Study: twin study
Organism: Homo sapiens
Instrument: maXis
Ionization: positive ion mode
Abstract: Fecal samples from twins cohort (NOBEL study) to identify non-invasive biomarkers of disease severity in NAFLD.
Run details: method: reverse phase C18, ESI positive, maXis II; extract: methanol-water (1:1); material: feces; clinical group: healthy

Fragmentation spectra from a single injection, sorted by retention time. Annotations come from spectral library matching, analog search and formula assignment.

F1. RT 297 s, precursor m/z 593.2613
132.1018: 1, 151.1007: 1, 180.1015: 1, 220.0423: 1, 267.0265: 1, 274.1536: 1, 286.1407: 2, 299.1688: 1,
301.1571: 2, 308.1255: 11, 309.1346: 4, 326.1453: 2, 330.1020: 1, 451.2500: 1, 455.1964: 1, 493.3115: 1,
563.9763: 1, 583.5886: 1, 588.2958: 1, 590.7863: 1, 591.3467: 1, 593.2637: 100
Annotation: Ion formula C34H38N2NaO6+; adduct and structure open. Class: Benzodioxoles. Another ion of the same compound would help confirm this.
Peaks:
  m/z 132.1018 C6H14NO2+
  m/z 180.1015 C10H14NO2+
  m/z 267.0265 C13H8NaO5+
  m/z 286.1407 C15H21NNaO3+
  m/z 308.1255 C17H19NNaO3+
  m/z 309.1346 C20H18N2Na+
  m/z 593.2637 precursor

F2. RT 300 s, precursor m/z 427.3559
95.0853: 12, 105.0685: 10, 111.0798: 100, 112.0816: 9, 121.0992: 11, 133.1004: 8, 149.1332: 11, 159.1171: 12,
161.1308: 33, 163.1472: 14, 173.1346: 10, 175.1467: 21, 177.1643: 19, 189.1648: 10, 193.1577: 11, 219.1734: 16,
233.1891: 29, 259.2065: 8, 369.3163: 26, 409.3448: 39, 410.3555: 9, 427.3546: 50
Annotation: Ion formula C29H47O2+; adduct and structure open.
Peaks:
  m/z 95.0853 C7H11+
  m/z 111.0798 C7H11O+
  m/z 133.1004 C10H13+
  m/z 159.1171 C12H15+
  m/z 163.1472 C12H19+
  m/z 177.1643 C13H21+
  m/z 193.1577 C13H21O+
  m/z 219.1734 C15H23O+
  m/z 233.1891 C16H25O+
  m/z 259.2065 C18H27O+
  m/z 369.3163 C26H41O+
  m/z 409.3448 C29H45O+
  m/z 427.3546 precursor

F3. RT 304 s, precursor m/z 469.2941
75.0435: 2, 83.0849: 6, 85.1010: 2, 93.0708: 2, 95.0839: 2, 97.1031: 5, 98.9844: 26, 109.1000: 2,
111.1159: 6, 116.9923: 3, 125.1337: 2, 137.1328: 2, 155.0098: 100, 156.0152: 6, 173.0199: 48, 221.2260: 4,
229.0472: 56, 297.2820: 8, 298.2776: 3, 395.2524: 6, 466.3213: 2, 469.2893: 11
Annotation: Lipid LPG O-16:1 (C22H45O8P, [M+H]+); chains and positions are not fixed.
Peaks:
  m/z 83.0849 C6H11+
  m/z 98.9844 H4O4P+
  m/z 111.1159 C8H15+
  m/z 155.0098 C3H8O5P+
  m/z 173.0199 C3H10O6P+
  m/z 221.2260 C16H29+
  m/z 229.0472 C6H14O7P+
  m/z 469.2893 precursor

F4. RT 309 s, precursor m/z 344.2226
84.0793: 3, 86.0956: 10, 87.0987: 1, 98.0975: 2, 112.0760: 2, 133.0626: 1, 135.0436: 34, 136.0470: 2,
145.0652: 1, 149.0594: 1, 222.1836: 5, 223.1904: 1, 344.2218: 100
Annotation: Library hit: Piperolein B; C21H29NO3; [M+H]+; O=C(CCCCCCC=Cc1ccc2c(c1)OCO2)N1CCCCC1. Belongs to Organoheterocyclic compounds / Benzodioxoles.
Peaks:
  m/z 86.0956 C5H12N+
  m/z 112.0760 C6H10NO+
  m/z 135.0436 C8H7O2+
  m/z 149.0594 C9H9O2+
  m/z 222.1836 C14H24NO+
  m/z 344.2218 precursor

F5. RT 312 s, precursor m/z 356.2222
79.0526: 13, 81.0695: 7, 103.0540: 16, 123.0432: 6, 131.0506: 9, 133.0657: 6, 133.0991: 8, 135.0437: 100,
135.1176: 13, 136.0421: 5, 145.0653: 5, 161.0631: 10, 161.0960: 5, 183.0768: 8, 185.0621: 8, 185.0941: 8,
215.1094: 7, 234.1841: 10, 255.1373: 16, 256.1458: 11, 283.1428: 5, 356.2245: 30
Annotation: Ion formula C22H30NO3+; adduct and structure open. Class: Benzodioxoles.
Peaks:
  m/z 81.0695 C6H9+
  m/z 103.0540 C8H7+
  m/z 123.0432 C7H7O2+
  m/z 135.0437 C8H7O2+
  m/z 135.1176 C10H15+
  m/z 145.0653 C10H9O+
  m/z 161.0960 C11H13O+
  m/z 234.1841 C15H24NO+
  m/z 255.1373 C17H19O2+
  m/z 256.1458 C17H20O2+•
  m/z 356.2245 precursor

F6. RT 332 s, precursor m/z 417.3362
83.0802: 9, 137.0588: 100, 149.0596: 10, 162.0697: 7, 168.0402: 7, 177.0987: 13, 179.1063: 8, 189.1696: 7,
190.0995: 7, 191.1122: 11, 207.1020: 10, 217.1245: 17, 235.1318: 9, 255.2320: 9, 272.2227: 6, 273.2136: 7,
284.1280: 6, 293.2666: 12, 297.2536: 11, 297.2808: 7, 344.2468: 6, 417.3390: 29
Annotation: Ion formula C27H45O3+; adduct and structure open.
Peaks:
  m/z 137.0588 C8H9O2+
  m/z 149.0596 C9H9O2+
  m/z 179.1063 C11H15O2+
  m/z 207.1020 C12H15O3+
  m/z 235.1318 C14H19O3+
  m/z 255.2320 C16H31O2+
  m/z 417.3390 precursor

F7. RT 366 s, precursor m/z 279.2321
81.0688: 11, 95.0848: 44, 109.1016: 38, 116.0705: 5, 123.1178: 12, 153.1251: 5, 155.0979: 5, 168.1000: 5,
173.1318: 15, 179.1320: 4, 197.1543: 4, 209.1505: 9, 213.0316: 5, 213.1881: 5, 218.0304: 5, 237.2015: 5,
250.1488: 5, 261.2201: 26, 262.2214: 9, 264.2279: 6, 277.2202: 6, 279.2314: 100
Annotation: Ion formula C18H31O2+; adduct and structure open. Possibly formed in the source.
Peaks:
  m/z 81.0688 C6H9+
  m/z 95.0848 C7H11+
  m/z 109.1016 C8H13+
  m/z 197.1543 C12H21O2+
  m/z 261.2201 C18H29O+
  m/z 279.2314 precursor

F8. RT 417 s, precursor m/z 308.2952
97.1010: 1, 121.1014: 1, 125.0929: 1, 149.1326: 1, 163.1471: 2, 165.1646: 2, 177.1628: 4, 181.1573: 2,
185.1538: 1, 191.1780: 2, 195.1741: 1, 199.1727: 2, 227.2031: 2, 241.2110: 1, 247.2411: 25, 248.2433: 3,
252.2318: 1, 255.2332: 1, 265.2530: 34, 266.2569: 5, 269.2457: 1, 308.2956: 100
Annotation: Ion formula C20H38NO+; adduct and structure open.
Peaks:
  m/z 163.1471 C12H19+
  m/z 177.1628 C13H21+
  m/z 181.1573 C12H21O+
  m/z 195.1741 C13H23O+
  m/z 247.2411 C18H31+
  m/z 265.2530 C18H33O+
  m/z 308.2956 precursor

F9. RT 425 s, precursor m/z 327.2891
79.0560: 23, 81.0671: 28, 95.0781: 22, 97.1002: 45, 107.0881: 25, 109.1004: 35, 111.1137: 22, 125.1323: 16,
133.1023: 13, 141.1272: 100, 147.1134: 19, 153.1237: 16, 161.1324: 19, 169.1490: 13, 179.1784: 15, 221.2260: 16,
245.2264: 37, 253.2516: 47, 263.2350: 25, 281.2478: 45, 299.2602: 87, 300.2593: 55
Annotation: Ion C20H39O3+, likely [M+H]+ of C20H38O3; structure open.
Candidates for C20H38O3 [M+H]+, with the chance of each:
  0.25 ethyl 10-oxooctadecanoate, CCCCCCCCC(=O)CCCCCCCCC(=O)OCC
  0.75 other
Peaks:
  m/z 97.1002 C7H13+
  m/z 109.1004 C8H13+
  m/z 125.1323 C9H17+
  m/z 141.1272 C9H17O+
  m/z 161.1324 C12H17+
  m/z 179.1784 C13H23+
  m/z 221.2260 C16H29+
  m/z 245.2264 C18H29+
  m/z 253.2516 C17H33O+
  m/z 263.2350 C18H31O+
  m/z 281.2478 C18H33O2+
